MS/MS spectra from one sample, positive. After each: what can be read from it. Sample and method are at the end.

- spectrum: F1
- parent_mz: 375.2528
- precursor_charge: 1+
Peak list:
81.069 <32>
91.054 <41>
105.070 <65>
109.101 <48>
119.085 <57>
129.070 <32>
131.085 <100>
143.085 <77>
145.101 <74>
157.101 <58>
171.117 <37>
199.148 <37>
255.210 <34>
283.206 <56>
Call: Composition C23H35O4+; not identified further. Confidence 0.99. Observed at 14.5 min.
Annotated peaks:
- 283.206: C20H27O+
- 255.210: C19H27+
- 199.148: C15H19+
- 143.085: C11H11+
- 129.070: C10H9+
- 119.085: C9H11+
- 109.101: C8H13+
- 105.070: C8H9+
- 91.054: C7H7+
- 81.069: C6H9+

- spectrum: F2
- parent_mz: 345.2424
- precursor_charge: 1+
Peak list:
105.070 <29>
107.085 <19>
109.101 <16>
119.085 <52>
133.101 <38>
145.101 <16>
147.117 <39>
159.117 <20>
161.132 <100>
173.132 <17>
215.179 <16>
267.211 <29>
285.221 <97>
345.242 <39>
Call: Composition C22H33O3+; not identified further. Confidence 1.00. Observed at 14.5 min.
Annotated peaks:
- 345.242: C22H33O3+ (precursor)
- 285.221: C20H29O+
- 267.211: C20H27+
- 215.179: C16H23+
- 173.132: C13H17+
- 161.132: C12H17+
- 119.085: C9H11+
- 109.101: C8H13+
- 107.085: C8H11+
- 105.070: C8H9+

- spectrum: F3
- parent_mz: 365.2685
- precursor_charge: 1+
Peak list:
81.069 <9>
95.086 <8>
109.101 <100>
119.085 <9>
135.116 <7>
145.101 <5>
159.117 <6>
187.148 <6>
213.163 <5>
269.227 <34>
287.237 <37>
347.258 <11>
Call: Composition C22H37O4+; not identified further. Confidence 0.99. Observed at 14.6 min.
Annotated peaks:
- 347.258: C22H35O3+
- 287.237: C20H31O+
- 269.227: C20H29+
- 187.148: C14H19+
- 135.116: C10H15+
- 119.085: C9H11+
- 109.101: C8H13+
- 95.086: C7H11+
- 81.069: C6H9+

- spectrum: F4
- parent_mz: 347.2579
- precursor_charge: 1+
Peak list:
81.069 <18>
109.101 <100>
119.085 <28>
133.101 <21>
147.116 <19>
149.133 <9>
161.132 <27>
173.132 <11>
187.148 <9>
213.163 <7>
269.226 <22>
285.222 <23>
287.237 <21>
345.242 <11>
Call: Composition C22H35O3+; not identified further. Class: Prenol lipids. Confidence 0.99. Observed at 14.6 min.
Annotated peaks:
- 287.237: C20H31O+
- 285.222: C20H29O+
- 269.226: C20H29+
- 213.163: C16H21+
- 187.148: C14H19+
- 173.132: C13H17+
- 161.132: C12H17+
- 149.133: C11H17+
- 119.085: C9H11+
- 109.101: C8H13+
- 81.069: C6H9+

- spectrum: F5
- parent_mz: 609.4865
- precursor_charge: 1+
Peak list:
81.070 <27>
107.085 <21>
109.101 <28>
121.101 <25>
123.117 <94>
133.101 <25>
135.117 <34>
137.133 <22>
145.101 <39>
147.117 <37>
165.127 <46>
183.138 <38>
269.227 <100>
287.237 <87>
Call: Composition C40H65O4+; not identified further. Confidence 0.99. Observed at 14.6 min.
Annotated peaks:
- 287.237: C20H31O+
- 269.227: C20H29+
- 183.138: C11H19O2+
- 165.127: C11H17O+
- 137.133: C10H17+
- 135.117: C10H15+
- 123.117: C9H15+
- 109.101: C8H13+
- 107.085: C8H11+
- 81.070: C6H9+

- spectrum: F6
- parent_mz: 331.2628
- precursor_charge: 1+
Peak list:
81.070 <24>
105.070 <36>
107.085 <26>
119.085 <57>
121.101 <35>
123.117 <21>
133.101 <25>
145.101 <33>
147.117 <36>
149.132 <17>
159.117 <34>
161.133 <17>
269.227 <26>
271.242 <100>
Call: Composition C22H35O2+; not identified further. Confidence 1.00. Observed at 14.7 min.
Annotated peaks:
- 271.242: C20H31+
- 161.133: C12H17+
- 149.132: C11H17+
- 123.117: C9H15+
- 119.085: C9H11+
- 107.085: C8H11+
- 105.070: C8H9+
- 81.070: C6H9+

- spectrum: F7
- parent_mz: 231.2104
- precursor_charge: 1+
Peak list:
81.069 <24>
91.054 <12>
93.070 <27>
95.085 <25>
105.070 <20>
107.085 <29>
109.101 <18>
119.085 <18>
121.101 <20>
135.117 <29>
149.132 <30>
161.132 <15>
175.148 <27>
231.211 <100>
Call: Composition C17H27+; not identified further. Confidence 1.00. Observed at 14.8 min.
Annotated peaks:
- 231.211: C17H27+ (precursor)
- 175.148: C13H19+
- 161.132: C12H17+
- 149.132: C11H17+
- 135.117: C10H15+
- 119.085: C9H11+
- 109.101: C8H13+
- 107.085: C8H11+
- 105.070: C8H9+
- 95.085: C7H11+
- 93.070: C7H9+
- 91.054: C7H7+
- 81.069: C6H9+
Possible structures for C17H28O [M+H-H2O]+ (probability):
- OC1(C2CCC3CCCCC3C2)C2CCCCC21, p=0.05
- 8-(cyclohepten-1-yl)spiro[4.5]decan-8-ol, OC1(C2=CCCCCC2)CCC2(CCCC2)CC1, p=0.05
- di(cycloocten-1-yl)methanol, OC(C1=CCCCCCC1)C1=CCCCCCC1, p=0.04
- none of these, p=0.86

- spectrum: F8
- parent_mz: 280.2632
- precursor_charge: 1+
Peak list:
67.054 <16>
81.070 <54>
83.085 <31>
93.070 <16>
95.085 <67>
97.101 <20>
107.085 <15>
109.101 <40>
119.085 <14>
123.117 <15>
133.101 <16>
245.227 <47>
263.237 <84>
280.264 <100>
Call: Composition C18H34NO+; not identified further. Class: Fatty Acyls. Confidence 1.00. Observed at 14.8 min.
Annotated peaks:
- 280.264: C18H34NO+ (precursor)
- 263.237: C18H31O+
- 245.227: C18H29+
- 123.117: C9H15+
- 119.085: C9H11+
- 109.101: C8H13+
- 107.085: C8H11+
- 97.101: C7H13+
- 95.085: C7H11+
- 93.070: C7H9+
- 83.085: C6H11+
- 81.070: C6H9+
- 67.054: C5H7+

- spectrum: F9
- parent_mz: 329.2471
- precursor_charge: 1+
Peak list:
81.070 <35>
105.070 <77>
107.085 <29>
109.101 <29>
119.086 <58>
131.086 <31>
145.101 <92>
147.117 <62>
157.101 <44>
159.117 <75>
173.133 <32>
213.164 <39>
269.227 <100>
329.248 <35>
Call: Level 3: C22H32O2 | [M+H]+ | FA 22:6 or isomer. Double-bond position and branching are not determined. Belongs to fatty acid. Observed at 14.8 min.
Annotated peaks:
- 329.248: C22H33O2+ (precursor)
- 269.227: C20H29+
- 173.133: C13H17+
- 119.086: C9H11+
- 109.101: C8H13+
- 107.085: C8H11+
- 105.070: C8H9+
- 81.070: C6H9+

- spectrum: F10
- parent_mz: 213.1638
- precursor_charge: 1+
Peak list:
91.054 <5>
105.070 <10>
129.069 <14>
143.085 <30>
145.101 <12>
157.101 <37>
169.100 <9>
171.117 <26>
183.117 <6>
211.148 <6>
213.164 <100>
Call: Composition C16H21+; not identified further. Confidence 0.99. Observed at 14.9 min.
Annotated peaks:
- 213.164: C16H21+ (precursor)
- 143.085: C11H11+
- 129.069: C10H9+
- 105.070: C8H9+
- 91.054: C7H7+

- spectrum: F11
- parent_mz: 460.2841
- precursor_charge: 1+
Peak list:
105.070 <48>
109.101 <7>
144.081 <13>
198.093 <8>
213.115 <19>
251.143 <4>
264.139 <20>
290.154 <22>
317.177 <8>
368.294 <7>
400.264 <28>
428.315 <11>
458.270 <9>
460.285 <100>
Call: Composition C30H38NO3+; not identified further. Confidence 0.91. Observed at 14.9 min.
Annotated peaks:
- 460.285: C30H38NO3+ (precursor)
- 400.264: C28H34NO+
- 317.177: C22H23NO+•
- 290.154: C20H20NO+
- 251.143: C18H19O+
- 213.115: C14H15NO+•
- 144.081: C10H10N+
- 109.101: C8H13+
- 105.070: C8H9+

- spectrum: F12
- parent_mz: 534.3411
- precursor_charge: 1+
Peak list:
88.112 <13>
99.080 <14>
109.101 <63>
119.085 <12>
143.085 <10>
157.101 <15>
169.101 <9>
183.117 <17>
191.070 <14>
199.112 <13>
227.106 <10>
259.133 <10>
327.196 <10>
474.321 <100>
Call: Composition C30H48NO7+; not identified further. Confidence 0.97. Observed at 15.1 min.
Annotated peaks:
- 474.321: C28H44NO5+
- 327.196: C21H27O3+
- 259.133: C16H19O3+
- 227.106: C15H15O2+
- 199.112: C14H15O+
- 191.070: C11H11O3+
- 143.085: C11H11+
- 119.085: C9H11+
- 109.101: C8H13+
- 99.080: C6H11O+
- 88.112: C5H14N+

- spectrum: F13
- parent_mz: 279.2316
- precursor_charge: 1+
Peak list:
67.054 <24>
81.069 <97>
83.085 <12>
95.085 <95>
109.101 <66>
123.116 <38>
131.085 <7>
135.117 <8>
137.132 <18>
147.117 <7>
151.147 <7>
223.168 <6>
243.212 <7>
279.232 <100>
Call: Composition C18H31O2+; not identified further. Class: Fatty Acyls. Confidence 1.00. Observed at 15.1 min.
Annotated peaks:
- 279.232: C18H31O2+ (precursor)
- 223.168: C14H23O2+
- 151.147: C11H19+
- 137.132: C10H17+
- 135.117: C10H15+
- 123.116: C9H15+
- 109.101: C8H13+
- 95.085: C7H11+
- 83.085: C6H11+
- 81.069: C6H9+
- 67.054: C5H7+

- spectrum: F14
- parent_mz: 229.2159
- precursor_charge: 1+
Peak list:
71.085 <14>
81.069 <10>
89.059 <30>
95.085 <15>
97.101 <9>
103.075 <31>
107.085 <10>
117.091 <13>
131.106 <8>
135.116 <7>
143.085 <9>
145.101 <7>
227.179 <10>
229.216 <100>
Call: Likely formula C14H28O2 ([M+H]+, ion C14H29O2+). Class: Fatty Acyls. Confidence 0.99. Observed at 15.2 min.
Annotated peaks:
- 229.216: C14H29O2+ (precursor)
- 131.106: C7H15O2+
- 117.091: C6H13O2+
- 107.085: C8H11+
- 103.075: C5H11O2+
- 97.101: C7H13+
- 95.085: C7H11+
- 81.069: C6H9+
- 71.085: C5H11+

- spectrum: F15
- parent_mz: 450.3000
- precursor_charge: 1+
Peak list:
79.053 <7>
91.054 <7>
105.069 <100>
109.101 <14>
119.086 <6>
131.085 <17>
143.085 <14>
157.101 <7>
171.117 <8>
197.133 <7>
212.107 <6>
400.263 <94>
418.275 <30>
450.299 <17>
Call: Composition C29H40NO3+; not identified further. Confidence 0.99. Observed at 15.2 min.
Annotated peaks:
- 450.299: C29H40NO3+ (precursor)
- 418.275: C28H36NO2+
- 400.263: C28H34NO+
- 212.107: C14H14NO+
- 143.085: C11H11+
- 119.086: C9H11+
- 109.101: C8H13+
- 105.069: C8H9+
- 91.054: C7H7+
- 79.053: C6H7+

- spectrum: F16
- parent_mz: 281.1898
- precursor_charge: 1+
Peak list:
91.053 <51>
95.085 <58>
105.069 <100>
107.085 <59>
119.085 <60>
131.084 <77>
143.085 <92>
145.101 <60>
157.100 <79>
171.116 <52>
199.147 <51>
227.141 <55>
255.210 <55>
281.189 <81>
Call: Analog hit: 7-hydroxy-10-(hydroxymethyl)-4,8,11,15-tetramethylbicyclo[11.2.0]pentadeca-4,8,14-trien-6-one | CC1=CC(=O)C(O)C(C)=CC(CO)C(C)CC2C=C(C)C2CC1 | [M+H-2H2O]+ | delta -2.0157 | -H2. Ion formula C20H25O+. Treat the relationship as a lead only. Observed at 15.3 min.
Annotated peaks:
- 281.189: C20H25O+ (precursor)
- 199.147: C15H19+
- 143.085: C11H11+
- 119.085: C9H11+
- 107.085: C8H11+
- 105.069: C8H9+
- 95.085: C7H11+
- 91.053: C7H7+

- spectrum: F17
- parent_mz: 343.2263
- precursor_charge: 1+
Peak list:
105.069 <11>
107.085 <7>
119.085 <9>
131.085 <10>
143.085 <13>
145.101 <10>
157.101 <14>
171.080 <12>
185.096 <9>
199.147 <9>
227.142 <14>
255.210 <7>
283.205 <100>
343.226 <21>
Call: Composition C22H31O3+; not identified further. Confidence 1.00. Observed at 15.3 min.
Annotated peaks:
- 343.226: C22H31O3+ (precursor)
- 283.205: C20H27O+
- 255.210: C19H27+
- 227.142: C16H19O+
- 199.147: C15H19+
- 185.096: C13H13O+
- 171.080: C12H11O+
- 143.085: C11H11+
- 119.085: C9H11+
- 107.085: C8H11+
- 105.069: C8H9+

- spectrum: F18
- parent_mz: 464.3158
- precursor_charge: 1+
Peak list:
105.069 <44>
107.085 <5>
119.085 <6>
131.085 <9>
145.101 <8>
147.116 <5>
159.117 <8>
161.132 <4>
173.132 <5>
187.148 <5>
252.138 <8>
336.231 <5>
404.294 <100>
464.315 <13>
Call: Composition C30H42NO3+; not identified further. Confidence 0.98. Observed at 15.3 min.
Annotated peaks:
- 464.315: C30H42NO3+ (precursor)
- 404.294: C28H38NO+
- 336.231: C23H30NO+
- 252.138: C17H18NO+
- 187.148: C14H19+
- 173.132: C13H17+
- 161.132: C12H17+
- 119.085: C9H11+
- 107.085: C8H11+
- 105.069: C8H9+

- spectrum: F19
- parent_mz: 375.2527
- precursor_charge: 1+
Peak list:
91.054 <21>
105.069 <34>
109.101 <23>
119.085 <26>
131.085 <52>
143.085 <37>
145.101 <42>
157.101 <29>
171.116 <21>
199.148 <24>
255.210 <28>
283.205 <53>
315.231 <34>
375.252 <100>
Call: Composition C23H35O4+; not identified further. Confidence 0.99. Observed at 15.4 min.
Annotated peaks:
- 375.252: C23H35O4+ (precursor)
- 315.231: C21H31O2+
- 283.205: C20H27O+
- 255.210: C19H27+
- 199.148: C15H19+
- 143.085: C11H11+
- 119.085: C9H11+
- 109.101: C8H13+
- 105.069: C8H9+
- 91.054: C7H7+

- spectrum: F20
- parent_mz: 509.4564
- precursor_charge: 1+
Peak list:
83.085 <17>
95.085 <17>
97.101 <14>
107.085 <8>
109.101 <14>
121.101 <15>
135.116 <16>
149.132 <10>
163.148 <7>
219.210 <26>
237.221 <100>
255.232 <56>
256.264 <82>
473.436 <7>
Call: Composition C32H61O4+; not identified further. Confidence 1.00. Observed at 15.6 min.
Annotated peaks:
- 473.436: C32H57O2+
- 255.232: C16H31O2+
- 237.221: C16H29O+
- 219.210: C16H27+
- 163.148: C12H19+
- 149.132: C11H17+
- 135.116: C10H15+
- 109.101: C8H13+
- 107.085: C8H11+
- 97.101: C7H13+
- 95.085: C7H11+
- 83.085: C6H11+

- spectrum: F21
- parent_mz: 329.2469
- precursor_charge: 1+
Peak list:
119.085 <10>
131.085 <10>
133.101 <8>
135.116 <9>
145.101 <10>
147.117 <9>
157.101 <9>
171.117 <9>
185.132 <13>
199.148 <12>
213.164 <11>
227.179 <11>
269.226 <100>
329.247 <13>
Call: Composition C22H33O2+; not identified further. Confidence 1.00. Observed at 15.8 min.
Annotated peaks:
- 329.247: C22H33O2+ (precursor)
- 269.226: C20H29+
- 227.179: C17H23+
- 213.164: C16H21+
- 199.148: C15H19+
- 135.116: C10H15+
- 119.085: C9H11+

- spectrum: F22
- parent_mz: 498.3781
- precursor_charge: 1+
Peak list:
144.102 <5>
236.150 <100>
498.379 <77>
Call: Composition C28H52NO6+; not identified further. Class: Glycerolipids. Confidence 0.95. Observed at 15.8 min.
Annotated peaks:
- 498.379: C28H52NO6+ (precursor)
- 236.150: C10H22NO5+
- 144.102: C7H14NO2+

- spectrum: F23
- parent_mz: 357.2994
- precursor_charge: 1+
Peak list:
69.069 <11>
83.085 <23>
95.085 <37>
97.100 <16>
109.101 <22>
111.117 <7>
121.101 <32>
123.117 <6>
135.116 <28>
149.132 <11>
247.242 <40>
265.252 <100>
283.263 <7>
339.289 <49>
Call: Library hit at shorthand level: MG 18:1 | C21H40O4 | [M+H]+. Belongs to monoacylglycerol. Observed at 16.0 min.
Annotated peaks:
- 339.289: C21H39O3+
- 283.263: C18H35O2+
- 265.252: C18H33O+
- 247.242: C18H31+
- 149.132: C11H17+
- 135.116: C10H15+
- 123.117: C9H15+
- 111.117: C8H15+
- 109.101: C8H13+
- 97.100: C7H13+
- 95.085: C7H11+
- 83.085: C6H11+

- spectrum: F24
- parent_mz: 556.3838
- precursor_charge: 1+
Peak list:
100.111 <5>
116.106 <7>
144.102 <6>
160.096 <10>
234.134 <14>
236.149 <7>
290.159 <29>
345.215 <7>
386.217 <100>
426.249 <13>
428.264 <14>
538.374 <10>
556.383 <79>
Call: Best formula C30H53NO8 as [M+H]+; not identified further. Observed at 16.1 min.
Annotated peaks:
- 556.383: C30H54NO8+ (precursor)
- 538.374: C30H52NO7+
- 428.264: C22H38NO7+
- 426.249: C22H36NO7+
- 386.217: C19H32NO7+
- 290.159: C13H24NO6+
- 236.149: C10H22NO5+
- 234.134: C10H20NO5+
- 160.096: C7H14NO3+
- 144.102: C7H14NO2+
- 116.106: C6H14NO+
- 100.111: C6H14N+

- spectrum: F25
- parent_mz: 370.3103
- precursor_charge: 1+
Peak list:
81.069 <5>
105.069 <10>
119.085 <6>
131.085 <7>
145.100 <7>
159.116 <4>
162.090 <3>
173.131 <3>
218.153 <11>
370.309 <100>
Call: Composition C25H40NO+; not identified further. Confidence 0.98. Observed at 16.3 min.
Annotated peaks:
- 370.309: C25H40NO+ (precursor)
- 218.153: C14H20NO+
- 173.131: C13H17+
- 119.085: C9H11+
- 105.069: C8H9+
- 81.069: C6H9+

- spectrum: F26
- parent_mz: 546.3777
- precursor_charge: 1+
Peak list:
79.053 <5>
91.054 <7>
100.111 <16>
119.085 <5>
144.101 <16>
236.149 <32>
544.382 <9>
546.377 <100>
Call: Level 3: LDGTS 22:6 | C32H51NO6 | [M+H]+. Observed at 16.9 min.
Annotated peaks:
- 546.377: C32H52NO6+ (precursor)
- 236.149: C10H22NO5+
- 144.101: C7H14NO2+
- 119.085: C9H11+
- 100.111: C6H14N+
- 91.054: C7H7+

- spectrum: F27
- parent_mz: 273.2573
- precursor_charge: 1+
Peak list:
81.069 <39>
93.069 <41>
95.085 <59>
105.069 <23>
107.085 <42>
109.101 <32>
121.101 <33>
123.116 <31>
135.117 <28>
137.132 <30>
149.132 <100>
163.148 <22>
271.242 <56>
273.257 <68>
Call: Composition C20H33+; not identified further. Confidence 1.00. Observed at 17.6 min.
Annotated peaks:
- 273.257: C20H33+ (precursor)
- 163.148: C12H19+
- 149.132: C11H17+
- 137.132: C10H17+
- 135.117: C10H15+
- 123.116: C9H15+
- 109.101: C8H13+
- 107.085: C8H11+
- 105.069: C8H9+
- 95.085: C7H11+
- 93.069: C7H9+
- 81.069: C6H9+

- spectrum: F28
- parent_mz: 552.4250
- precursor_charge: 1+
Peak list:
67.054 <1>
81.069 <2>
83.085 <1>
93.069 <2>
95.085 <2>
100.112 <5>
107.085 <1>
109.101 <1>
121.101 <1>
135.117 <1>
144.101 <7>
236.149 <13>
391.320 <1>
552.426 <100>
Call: [M+H]+ of LDGTS 22:3, C32H57NO6 (rule-based lipid annotation). The chain is known only by its carbons and double bonds. Observed at 18.2 min.
Annotated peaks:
- 552.426: C32H58NO6+ (precursor)
- 391.320: C25H43O3+
- 236.149: C10H22NO5+
- 144.101: C7H14NO2+
- 135.117: C10H15+
- 109.101: C8H13+
- 107.085: C8H11+
- 100.112: C6H14N+
- 95.085: C7H11+
- 93.069: C7H9+
- 83.085: C6H11+
- 81.069: C6H9+
- 67.054: C5H7+

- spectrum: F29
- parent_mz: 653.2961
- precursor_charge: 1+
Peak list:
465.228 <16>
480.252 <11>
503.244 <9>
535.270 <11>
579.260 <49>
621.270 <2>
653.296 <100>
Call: Likely formula C37H40N4O7 ([M+H]+, ion C37H41N4O7+). Class: Tetrapyrroles and derivatives. Confidence 0.94. Observed at 18.6 min.
Annotated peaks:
- 653.296: C37H41N4O7+ (precursor)
- 621.270: C36H37N4O6+
- 579.260: C34H35N4O5+
- 480.252: C32H34NO3+
Possible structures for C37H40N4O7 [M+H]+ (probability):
- C=Cc1c(C)c2cc3nc(c4c5nc(cc6[nH]c(cc1[nH]2)c(C)c6CC)C(C)=C5C(=O)OC4(OC)C(=O)OC)C(CCC(=O)OC)C3C, p=0.30
- C=Cc1c2[nH]c(c1C)C=C1N=C(C(=C(O)C(=O)OC)C3=NC(=CC4=NC(=C2)C(C)=C4CC)C(C)=C3C(=O)OC)C(CCC(=O)OC)C1C, p=0.24
- CCC1=C(C=O)c2cc3[nH]c(cc4nc(c5c6[nH]c(cc1n2)c(C)c6C(=O)C5(OC)C(=O)OC)C(CCC(=O)OC)C4C)c(C)c3CC (in silico), p=0.03
- none of these, p=0.43

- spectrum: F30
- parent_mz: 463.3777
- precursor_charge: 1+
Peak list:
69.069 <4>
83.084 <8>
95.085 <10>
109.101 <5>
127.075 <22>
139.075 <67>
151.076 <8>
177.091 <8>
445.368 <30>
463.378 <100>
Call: Composition C29H51O4+; not identified further. Confidence 0.99. Observed at 19.1 min.
Annotated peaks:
- 463.378: C29H51O4+ (precursor)
- 445.368: C29H49O3+
- 177.091: C11H13O2+
- 139.075: C8H11O2+
- 127.075: C7H11O2+
- 109.101: C8H13+
- 95.085: C7H11+
- 83.084: C6H11+
- 69.069: C5H9+

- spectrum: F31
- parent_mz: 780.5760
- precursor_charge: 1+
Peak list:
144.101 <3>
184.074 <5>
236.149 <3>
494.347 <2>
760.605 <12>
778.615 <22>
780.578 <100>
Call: Lipid: DGTS 38:8 (C48H77NO7, [M+H]+). Observed at 20.3 min.
Annotated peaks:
- 780.578: C48H78NO7+ (precursor)
- 494.347: C28H48NO6+
- 236.149: C10H22NO5+
- 144.101: C7H14NO2+

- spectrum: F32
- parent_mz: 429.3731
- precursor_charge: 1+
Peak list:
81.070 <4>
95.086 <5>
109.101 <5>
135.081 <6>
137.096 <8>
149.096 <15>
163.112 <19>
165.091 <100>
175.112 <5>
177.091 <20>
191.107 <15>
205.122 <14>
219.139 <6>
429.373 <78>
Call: Composition C29H49O2+; not identified further. Class: Prenol lipids. Confidence 0.99. Observed at 20.4 min.
Annotated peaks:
- 429.373: C29H49O2+ (precursor)
- 205.122: C13H17O2+
- 191.107: C12H15O2+
- 177.091: C11H13O2+
- 175.112: C12H15O+
- 165.091: C10H13O2+
- 163.112: C11H15O+
- 149.096: C10H13O+
- 137.096: C9H13O+
- 135.081: C9H11O+
- 109.101: C8H13+
- 95.086: C7H11+
- 81.070: C6H9+
Possible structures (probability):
- Cc1c(C)c2c(c(C)c1O)C=CC(C)(CCCC(C)CCCC(C)CCCC(C)C)O2 as [M+H]+, p=0.12
- Tocopherylquinone, CC1=C(C)C(=O)C(CCC(C)(O)CCCC(C)CCCC(C)CCCC(C)C)=C(C)C1=O as [M+H-H2O]+, p=0.09
- Cc1c(C)c2c(c(C)c1O)CCC(C)(CCCC(C)CCCC(C)CCCC(C)(C)O)O2 as [M+H-H2O]+, p=0.04
- 13-hydroxy-alpha-tocopherol, Cc1c(C)c2c(c(C)c1O)CCC(C)(CCCC(C)CCCC(C)CCCC(C)CO)O2 as [M+H-H2O]+, p=0.03
- none of these, p=0.72

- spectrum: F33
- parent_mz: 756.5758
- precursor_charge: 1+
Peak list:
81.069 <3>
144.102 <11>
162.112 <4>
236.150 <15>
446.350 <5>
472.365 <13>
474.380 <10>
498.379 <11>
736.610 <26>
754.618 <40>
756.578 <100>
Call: Fragments are those of a DGTS or DGTA betaine lipid. Mass fits DGTS 36:6, C46H77NO7, as [M+H]+. Observed at 20.8 min.
Annotated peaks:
- 756.578: C46H78NO7+ (precursor)
- 498.379: C28H52NO6+
- 474.380: C26H52NO6+
- 236.150: C10H22NO5+
- 162.112: C7H16NO3+
- 144.102: C7H14NO2+
- 81.069: C6H9+

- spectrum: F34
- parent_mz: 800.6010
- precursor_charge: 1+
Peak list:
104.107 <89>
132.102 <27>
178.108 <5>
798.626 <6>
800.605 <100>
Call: Best ion formula, uncertain: C48H82NO8+. Observed at 22.0 min.
Annotated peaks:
- 800.605: C48H82NO8+ (precursor)
- 132.102: C6H14NO2+
- 104.107: C5H14NO+

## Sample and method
Species: Dictyota menstrualis
Mass spectrometer: impact II
Preparation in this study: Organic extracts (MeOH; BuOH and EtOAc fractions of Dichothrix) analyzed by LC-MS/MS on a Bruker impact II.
Dataset: Sea Urchin Feeding studies
Accession: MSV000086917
